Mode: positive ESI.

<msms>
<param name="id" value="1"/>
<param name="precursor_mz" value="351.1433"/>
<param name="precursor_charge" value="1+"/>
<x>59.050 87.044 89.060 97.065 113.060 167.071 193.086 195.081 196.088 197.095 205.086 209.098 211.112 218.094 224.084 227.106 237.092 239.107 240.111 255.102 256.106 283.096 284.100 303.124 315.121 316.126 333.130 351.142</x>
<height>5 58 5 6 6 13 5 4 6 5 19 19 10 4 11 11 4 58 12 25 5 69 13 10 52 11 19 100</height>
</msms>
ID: No confident match or formula. Retention 1.8 min.

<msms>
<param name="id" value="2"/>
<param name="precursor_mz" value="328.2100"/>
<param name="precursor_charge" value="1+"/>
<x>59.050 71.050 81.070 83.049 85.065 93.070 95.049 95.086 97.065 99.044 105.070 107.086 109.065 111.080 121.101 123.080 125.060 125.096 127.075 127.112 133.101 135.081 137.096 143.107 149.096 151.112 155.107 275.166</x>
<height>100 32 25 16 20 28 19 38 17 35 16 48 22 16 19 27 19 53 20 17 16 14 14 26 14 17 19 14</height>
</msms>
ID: Best ion formula, uncertain: C17H30NO5+. Another ion of the same compound would help confirm this. Retention 2.5 min.
Peak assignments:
59.050 = C3H7O+
71.050 = C4H7O+
81.070 = C6H9+
83.049 = C5H7O+
85.065 = C5H9O+
93.070 = C7H9+
95.049 = C6H7O+
95.086 = C7H11+
97.065 = C6H9O+
99.044 = C5H7O2+
105.070 = C8H9+
107.086 = C8H11+
109.065 = C7H9O+
111.080 = C7H11O+
121.101 = C9H13+
123.080 = C8H11O+
125.060 = C7H9O2+
125.096 = C8H13O+
127.075 = C7H11O2+
127.112 = C8H15O+
133.101 = C10H13+
135.081 = C9H11O+
137.096 = C9H13O+
143.107 = C8H15O2+
149.096 = C10H13O+
151.112 = C10H15O+
155.107 = C9H15O2+

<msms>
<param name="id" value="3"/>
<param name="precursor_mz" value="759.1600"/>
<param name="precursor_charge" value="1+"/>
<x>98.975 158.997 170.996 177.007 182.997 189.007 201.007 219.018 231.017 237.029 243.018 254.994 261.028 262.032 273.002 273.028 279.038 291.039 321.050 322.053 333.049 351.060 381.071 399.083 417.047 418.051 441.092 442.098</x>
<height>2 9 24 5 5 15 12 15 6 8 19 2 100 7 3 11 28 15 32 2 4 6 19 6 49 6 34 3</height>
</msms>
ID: Not annotated. Retention 0.4 min.

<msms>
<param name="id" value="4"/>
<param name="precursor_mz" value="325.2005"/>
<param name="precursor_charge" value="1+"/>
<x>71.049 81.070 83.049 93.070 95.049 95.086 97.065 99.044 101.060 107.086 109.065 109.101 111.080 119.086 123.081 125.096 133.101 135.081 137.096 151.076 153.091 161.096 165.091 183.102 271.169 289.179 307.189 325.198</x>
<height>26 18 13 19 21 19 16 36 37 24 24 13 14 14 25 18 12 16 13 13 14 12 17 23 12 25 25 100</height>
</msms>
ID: No annotation. Retention 2.6 min.

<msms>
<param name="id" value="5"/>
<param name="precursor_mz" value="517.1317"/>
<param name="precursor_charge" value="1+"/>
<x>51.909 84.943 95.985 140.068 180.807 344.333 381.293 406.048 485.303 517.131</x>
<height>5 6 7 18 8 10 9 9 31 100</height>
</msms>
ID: No annotation. Retention 1.7 min.

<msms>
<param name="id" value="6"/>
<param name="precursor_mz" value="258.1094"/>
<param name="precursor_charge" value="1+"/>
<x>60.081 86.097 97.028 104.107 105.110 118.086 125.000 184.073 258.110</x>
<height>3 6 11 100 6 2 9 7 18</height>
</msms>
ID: [M]+, C8H21NO6P, C[N+](C)(C)CCOP(=O)(O)OCC(O)CO, Glycero-3-phosphocholine [level 2]. Belongs to Lipids and lipid-like molecules > Glycerophospholipids. Retention 0.3 min.
Peak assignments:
60.081 = C3H10N+
86.097 = C5H12N+
104.107 = C5H14NO+
125.000 = C2H6O4P+
184.073 = C5H15NO4P+ loss of C3H6O2
258.110 = precursor

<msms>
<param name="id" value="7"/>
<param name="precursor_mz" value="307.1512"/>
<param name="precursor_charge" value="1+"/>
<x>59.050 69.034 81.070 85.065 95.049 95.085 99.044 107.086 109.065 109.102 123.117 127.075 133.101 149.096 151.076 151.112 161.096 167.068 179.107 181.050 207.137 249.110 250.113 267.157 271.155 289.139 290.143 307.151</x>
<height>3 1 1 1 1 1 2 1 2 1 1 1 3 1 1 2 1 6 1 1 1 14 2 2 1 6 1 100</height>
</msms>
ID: Likely formula C15H24O5 ([M+Na]+, ion C15H24NaO5+). Retention 2.2 min.
Peak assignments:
59.050 = C3H7O+
69.034 = C4H5O+
81.070 = C6H9+
85.065 = C5H9O+
95.049 = C6H7O+
95.085 = C7H11+
99.044 = C5H7O2+
107.086 = C8H11+
109.065 = C7H9O+
109.102 = C8H13+
123.117 = C9H15+
127.075 = C7H11O2+
133.101 = C10H13+
149.096 = C10H13O+
151.076 = C9H11O2+
151.112 = C10H15O+
161.096 = C11H13O+
167.068 = C7H12NaO3+
179.107 = C11H15O2+
181.050 = C9H9O4+
207.137 = C13H19O2+
249.110 = C12H18NaO4+ loss of C3H6O
271.155 = C14H23O5+ loss of CHNa
307.151 = precursor

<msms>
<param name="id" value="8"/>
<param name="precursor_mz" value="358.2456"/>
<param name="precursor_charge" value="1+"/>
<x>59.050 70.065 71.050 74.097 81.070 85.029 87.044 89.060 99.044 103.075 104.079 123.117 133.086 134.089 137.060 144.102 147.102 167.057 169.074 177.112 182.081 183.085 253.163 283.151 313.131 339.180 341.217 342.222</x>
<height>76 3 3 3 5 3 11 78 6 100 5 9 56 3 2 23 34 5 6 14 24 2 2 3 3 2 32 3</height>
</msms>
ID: Composition C15H36NO8+; not identified further. Class: Organooxygen compounds. Retention 1.9 min.
Peak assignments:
59.050 = C3H7O+
81.070 = C6H9+
87.044 = C4H7O2+
89.060 = C4H9O2+
99.044 = C5H7O2+
103.075 = C5H11O2+
123.117 = C9H15+
133.086 = C6H13O3+
147.102 = C7H15O3+
177.112 = C8H17O4+
182.081 = C9H12NO3+
341.217 = C15H33O8+ loss of NH3

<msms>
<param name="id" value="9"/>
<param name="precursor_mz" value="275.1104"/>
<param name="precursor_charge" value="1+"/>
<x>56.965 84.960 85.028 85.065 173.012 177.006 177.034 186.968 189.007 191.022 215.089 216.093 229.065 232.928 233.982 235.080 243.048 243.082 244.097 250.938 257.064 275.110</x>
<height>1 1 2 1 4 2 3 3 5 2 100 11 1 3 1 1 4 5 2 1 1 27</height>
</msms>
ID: Likely formula C10H20O7 ([M+Na]+, ion C10H20NaO7+). Retention 0.5 min.
Peak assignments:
215.089 = C8H16NaO5+ loss of C2H4O2
275.110 = precursor

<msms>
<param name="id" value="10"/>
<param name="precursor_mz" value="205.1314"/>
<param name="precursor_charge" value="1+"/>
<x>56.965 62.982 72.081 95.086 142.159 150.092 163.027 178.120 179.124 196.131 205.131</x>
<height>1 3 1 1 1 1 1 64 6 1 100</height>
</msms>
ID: Composition C10H18N2NaO+; not identified further. Retention 2.5 min.
Peak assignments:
178.120 = C9H17NNaO+ loss of HCN
205.131 = precursor

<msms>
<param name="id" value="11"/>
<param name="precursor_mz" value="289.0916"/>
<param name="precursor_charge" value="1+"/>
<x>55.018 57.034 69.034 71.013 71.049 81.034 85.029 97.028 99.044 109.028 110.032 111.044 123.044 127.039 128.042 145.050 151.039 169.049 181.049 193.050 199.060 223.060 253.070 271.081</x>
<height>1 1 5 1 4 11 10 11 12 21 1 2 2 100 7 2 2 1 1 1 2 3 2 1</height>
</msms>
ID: Composition C12H17O8+; not identified further. Retention 0.3 min.
Peak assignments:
69.034 = C4H5O+
71.049 = C4H7O+
81.034 = C5H5O+
85.029 = C4H5O2+
97.028 = C5H5O2+
99.044 = C5H7O2+
109.028 = C6H5O2+
127.039 = C6H7O3+

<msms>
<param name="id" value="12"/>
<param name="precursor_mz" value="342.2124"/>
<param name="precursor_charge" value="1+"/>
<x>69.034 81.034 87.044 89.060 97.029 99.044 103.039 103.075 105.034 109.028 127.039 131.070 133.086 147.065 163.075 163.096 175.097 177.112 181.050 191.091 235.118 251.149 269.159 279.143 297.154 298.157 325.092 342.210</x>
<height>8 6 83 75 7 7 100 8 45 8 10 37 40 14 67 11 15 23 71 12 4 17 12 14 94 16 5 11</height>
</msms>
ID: Likely formula C14H28O8 ([M+NH4]+, ion C14H32NO8+). Retention 1.6 min.
Peak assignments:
69.034 = C4H5O+
81.034 = C5H5O+
87.044 = C4H7O2+
89.060 = C4H9O2+
97.029 = C5H5O2+
99.044 = C5H7O2+
103.039 = C4H7O3+
103.075 = C5H11O2+
105.034 = C7H5O+
109.028 = C6H5O2+
127.039 = C6H7O3+
131.070 = C6H11O3+
133.086 = C6H13O3+
147.065 = C6H11O4+
163.075 = C10H11O2+
163.096 = C7H15O4+
175.097 = C8H15O4+
177.112 = C8H17O4+
181.050 = C9H9O4+
251.149 = C11H23O6+ loss of C3H9NO2
269.159 = C11H25O7+ loss of C3H7NO
279.143 = C12H23O7+ loss of C2H9NO
297.154 = C12H25O8+ loss of C2H7N
342.210 = precursor

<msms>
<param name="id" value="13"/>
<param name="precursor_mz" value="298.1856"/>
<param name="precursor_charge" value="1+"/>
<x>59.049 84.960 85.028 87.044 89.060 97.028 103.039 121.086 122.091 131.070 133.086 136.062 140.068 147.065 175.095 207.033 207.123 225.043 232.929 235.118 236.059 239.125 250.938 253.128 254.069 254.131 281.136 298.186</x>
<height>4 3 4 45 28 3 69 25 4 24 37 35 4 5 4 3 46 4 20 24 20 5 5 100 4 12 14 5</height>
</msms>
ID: Likely formula C12H24O7 ([M+NH4]+, ion C12H28NO7+). Class: Carboxylic acids and derivatives. Retention 1.2 min.
Ranked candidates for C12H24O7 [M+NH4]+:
48% CCOC(=O)COCCOCCOCCOCCO
52% none of these
Peak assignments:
87.044 = C4H7O2+
89.060 = C4H9O2+
103.039 = C4H7O3+
121.086 = C5H13O3+
131.070 = C6H11O3+
133.086 = C6H13O3+
147.065 = C6H11O4+
207.123 = C9H19O5+ loss of C3H9NO2
235.118 = C10H19O6+ loss of C2H9NO
253.128 = C10H21O7+ loss of C2H7N
298.186 = precursor

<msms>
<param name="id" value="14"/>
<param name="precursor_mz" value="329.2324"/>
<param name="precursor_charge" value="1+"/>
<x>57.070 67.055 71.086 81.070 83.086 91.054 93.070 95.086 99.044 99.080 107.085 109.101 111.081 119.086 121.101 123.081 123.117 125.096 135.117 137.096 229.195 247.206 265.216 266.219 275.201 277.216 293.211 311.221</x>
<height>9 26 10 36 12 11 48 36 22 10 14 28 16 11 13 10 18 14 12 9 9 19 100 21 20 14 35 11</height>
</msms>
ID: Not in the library, but it fragments like a known compound (O=C(O)CCCCCCCCCCC(=O)CCCCC(=O)O) offset by +14.0157 = +CH2. So [M+H]+ of C18H32O5. Treat the relationship as a lead only. Retention 3.5 min.
Peak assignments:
67.055 = C5H7+
81.070 = C6H9+
83.086 = C6H11+
91.054 = C7H7+
93.070 = C7H9+
95.086 = C7H11+
99.080 = C6H11O+
107.085 = C8H11+
109.101 = C8H13+
111.081 = C7H11O+
119.086 = C9H11+
121.101 = C9H13+
123.081 = C8H11O+
123.117 = C9H15+
125.096 = C8H13O+
135.117 = C10H15+
137.096 = C9H13O+
229.195 = C17H25+
247.206 = C17H27O+ loss of CH6O4
265.216 = C17H29O2+ loss of CH2O2 + H2O
275.201 = C18H27O2+ loss of 3 H2O
293.211 = C18H29O3+ loss of 2 H2O
311.221 = C18H31O4+ loss of H2O

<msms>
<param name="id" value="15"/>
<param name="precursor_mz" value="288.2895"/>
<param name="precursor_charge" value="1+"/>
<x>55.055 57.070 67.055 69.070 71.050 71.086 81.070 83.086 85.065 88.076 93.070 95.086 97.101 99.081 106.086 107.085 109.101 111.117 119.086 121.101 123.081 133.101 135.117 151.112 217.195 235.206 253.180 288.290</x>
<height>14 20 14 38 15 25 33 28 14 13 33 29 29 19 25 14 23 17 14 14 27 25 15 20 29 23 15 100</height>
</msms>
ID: Composition C17H38NO2+; not identified further. Retention 3.4 min.
Peak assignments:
55.055 = C4H7+
57.070 = C4H9+
67.055 = C5H7+
69.070 = C5H9+
71.050 = C4H7O+
71.086 = C5H11+
81.070 = C6H9+
83.086 = C6H11+
85.065 = C5H9O+
93.070 = C7H9+
95.086 = C7H11+
97.101 = C7H13+
99.081 = C6H11O+
107.085 = C8H11+
109.101 = C8H13+
111.117 = C8H15+
121.101 = C9H13+
135.117 = C10H15+
288.290 = precursor

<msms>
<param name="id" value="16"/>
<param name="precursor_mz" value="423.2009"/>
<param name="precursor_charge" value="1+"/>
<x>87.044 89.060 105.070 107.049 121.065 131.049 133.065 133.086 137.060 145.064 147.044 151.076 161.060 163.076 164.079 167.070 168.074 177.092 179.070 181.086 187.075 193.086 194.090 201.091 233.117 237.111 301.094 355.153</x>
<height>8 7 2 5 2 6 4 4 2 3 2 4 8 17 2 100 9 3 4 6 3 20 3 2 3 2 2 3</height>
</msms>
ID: Composition C22H31O8+; not identified further. Class: Dibenzylbutane lignans. Retention 2.2 min.
Peak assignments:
87.044 = C4H7O2+
89.060 = C4H9O2+
107.049 = C7H7O+
131.049 = C9H7O+
161.060 = C10H9O2+
163.076 = C10H11O2+
167.070 = C9H11O3+
181.086 = C10H13O3+
193.086 = C11H13O3+

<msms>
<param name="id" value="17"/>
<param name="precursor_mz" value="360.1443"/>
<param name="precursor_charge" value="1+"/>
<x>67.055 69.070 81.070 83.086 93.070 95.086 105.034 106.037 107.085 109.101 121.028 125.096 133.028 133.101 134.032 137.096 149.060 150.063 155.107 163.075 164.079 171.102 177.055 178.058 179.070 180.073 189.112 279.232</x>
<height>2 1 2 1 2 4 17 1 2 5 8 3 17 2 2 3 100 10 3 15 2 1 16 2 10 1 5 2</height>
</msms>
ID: Likely formula C19H18O6 ([M+NH4]+, ion C19H22NO6+). Class: Benzene and substituted derivatives. Retention 3.7 min.
Ranked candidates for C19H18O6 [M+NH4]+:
10% 2-[2-(2-oxo-2-phenylacetyl)oxyethoxy]ethyl benzoate, O=C(OCCOCCOC(=O)c1ccccc1)C(=O)c1ccccc1
4% O=Cc1ccc(C(=O)OCCOCCOC(=O)c2ccccc2)cc1 (in silico)
86% none of these
Peak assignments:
105.034 = C7H5O+
109.101 = C8H13+
121.028 = C7H5O2+
133.028 = C8H5O2+
149.060 = C9H9O2+
163.075 = C10H11O2+
177.055 = C10H9O3+
179.070 = C10H11O3+
189.112 = C9H17O4+

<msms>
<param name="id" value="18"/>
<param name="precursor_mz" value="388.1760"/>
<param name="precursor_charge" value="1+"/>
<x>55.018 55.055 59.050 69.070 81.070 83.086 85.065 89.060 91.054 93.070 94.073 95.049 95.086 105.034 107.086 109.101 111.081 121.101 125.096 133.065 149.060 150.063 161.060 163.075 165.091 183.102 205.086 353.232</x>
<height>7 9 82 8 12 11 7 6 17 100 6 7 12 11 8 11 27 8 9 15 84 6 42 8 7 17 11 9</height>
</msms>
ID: Likely formula C21H22O6 ([M+NH4]+, ion C21H26NO6+). Retention 3.7 min.
Peak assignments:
55.018 = C3H3O+
55.055 = C4H7+
59.050 = C3H7O+
69.070 = C5H9+
81.070 = C6H9+
83.086 = C6H11+
85.065 = C5H9O+
91.054 = C7H7+
93.070 = C7H9+
95.049 = C6H7O+
95.086 = C7H11+
105.034 = C7H5O+
107.086 = C8H11+
109.101 = C8H13+
111.081 = C7H11O+
121.101 = C9H13+
125.096 = C8H13O+
133.065 = C9H9O+
149.060 = C9H9O2+
161.060 = C10H9O2+
163.075 = C10H11O2+
165.091 = C10H13O2+
183.102 = C10H15O3+
205.086 = C12H13O3+

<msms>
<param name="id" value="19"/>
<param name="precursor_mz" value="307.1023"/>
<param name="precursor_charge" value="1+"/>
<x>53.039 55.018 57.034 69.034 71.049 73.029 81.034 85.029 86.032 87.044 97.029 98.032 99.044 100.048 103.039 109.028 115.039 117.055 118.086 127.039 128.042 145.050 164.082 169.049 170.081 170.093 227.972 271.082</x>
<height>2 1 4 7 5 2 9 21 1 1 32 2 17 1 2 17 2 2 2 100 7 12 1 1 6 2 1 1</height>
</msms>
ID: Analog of 2-methyl-3-[(2S,3R,4S,5S,6R)-3,4,5-trihydroxy-6-(hydroxymethyl)oxan-2-yl]oxypyran-4-one (Cc1occc(=O)c1OC1OC(CO)C(O)C(O)C1O); mass difference +18.0106, +H2O. Ion formula C12H19O9+. The formula is firmer than the structure. Retention 0.4 min.
Peak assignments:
53.039 = C4H5+
55.018 = C3H3O+
57.034 = C3H5O+
69.034 = C4H5O+
71.049 = C4H7O+
73.029 = C3H5O2+
81.034 = C5H5O+
85.029 = C4H5O2+
87.044 = C4H7O2+
97.029 = C5H5O2+
99.044 = C5H7O2+
103.039 = C4H7O3+
109.028 = C6H5O2+
115.039 = C5H7O3+
127.039 = C6H7O3+
145.050 = C6H9O4+

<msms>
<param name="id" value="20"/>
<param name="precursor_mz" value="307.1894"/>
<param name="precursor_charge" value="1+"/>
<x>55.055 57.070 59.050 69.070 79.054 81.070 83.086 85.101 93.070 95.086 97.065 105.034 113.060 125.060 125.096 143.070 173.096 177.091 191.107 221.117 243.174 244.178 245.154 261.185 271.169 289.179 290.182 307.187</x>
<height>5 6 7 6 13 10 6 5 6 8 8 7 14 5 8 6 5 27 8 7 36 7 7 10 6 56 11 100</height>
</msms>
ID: Not annotated. Retention 3.5 min.

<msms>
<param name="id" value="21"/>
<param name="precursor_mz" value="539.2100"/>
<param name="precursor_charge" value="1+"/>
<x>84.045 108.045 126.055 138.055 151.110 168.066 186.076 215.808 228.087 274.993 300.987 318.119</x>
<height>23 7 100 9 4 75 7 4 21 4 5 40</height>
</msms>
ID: Likely formula C21H34N2O14 ([M+H]+, ion C21H35N2O14+). Class: Organooxygen compounds. Retention 0.7 min.
Ranked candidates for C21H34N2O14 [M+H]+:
12% (DAG)(NAM)-None, CC(=O)NC1C(OC2C(CO)OC(O)C(NC(C)=O)C2OC(C)C(=O)O)OC(COC(C)=O)C(O)C1O
8% CC(=O)NC1C(O)OC(CO)C(OC2OC(COC(C)=O)C(O)C(OC(C)C(=O)O)C2NC(C)=O)C1O (in silico)
5% (NAG)(DAM)-None, CC(=O)NC1C(OC2C(COC(C)=O)OC(O)C(NC(C)=O)C2OC(C)C(=O)O)OC(CO)C(O)C1O
75% none of these
Peak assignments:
84.045 = C4H6NO+
108.045 = C6H6NO+
126.055 = C6H8NO2+
138.055 = C7H8NO2+
168.066 = C8H10NO3+
186.076 = C8H12NO4+
228.087 = C10H14NO5+
318.119 = C13H20NO8+

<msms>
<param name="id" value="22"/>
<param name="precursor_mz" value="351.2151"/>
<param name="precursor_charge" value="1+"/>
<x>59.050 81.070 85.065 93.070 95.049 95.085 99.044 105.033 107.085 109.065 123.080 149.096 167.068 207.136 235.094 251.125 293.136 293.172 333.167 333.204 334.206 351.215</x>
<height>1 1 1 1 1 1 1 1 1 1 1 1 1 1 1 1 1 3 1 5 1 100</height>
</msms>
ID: Likely formula C18H32O5 ([M+Na]+, ion C18H32NaO5+). Retention 2.4 min.
Peak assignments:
59.050 = C3H7O+
81.070 = C6H9+
85.065 = C5H9O+
93.070 = C7H9+
95.049 = C6H7O+
95.085 = C7H11+
99.044 = C5H7O2+
105.033 = C7H5O+
107.085 = C8H11+
109.065 = C7H9O+
123.080 = C8H11O+
149.096 = C10H13O+
167.068 = C7H12NaO3+
207.136 = C11H20NaO2+
235.094 = C11H16NaO4+
251.125 = C12H20NaO4+
293.136 = C14H22NaO5+ loss of C4H10
293.172 = C15H26NaO4+ loss of C3H6O
333.204 = C18H30NaO4+ loss of H2O
351.215 = precursor

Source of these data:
Organism or sample type: Homo sapiens
Acquired on: Q Exactive
Study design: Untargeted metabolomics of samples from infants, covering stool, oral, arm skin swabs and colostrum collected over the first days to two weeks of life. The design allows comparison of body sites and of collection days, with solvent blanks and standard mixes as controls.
Extract: ethanol-water (9:1)
Method: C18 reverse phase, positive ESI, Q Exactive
Material: oral cavity swab
Time: day 3
Keywords: SEED, untargeted metabolomics, fecal
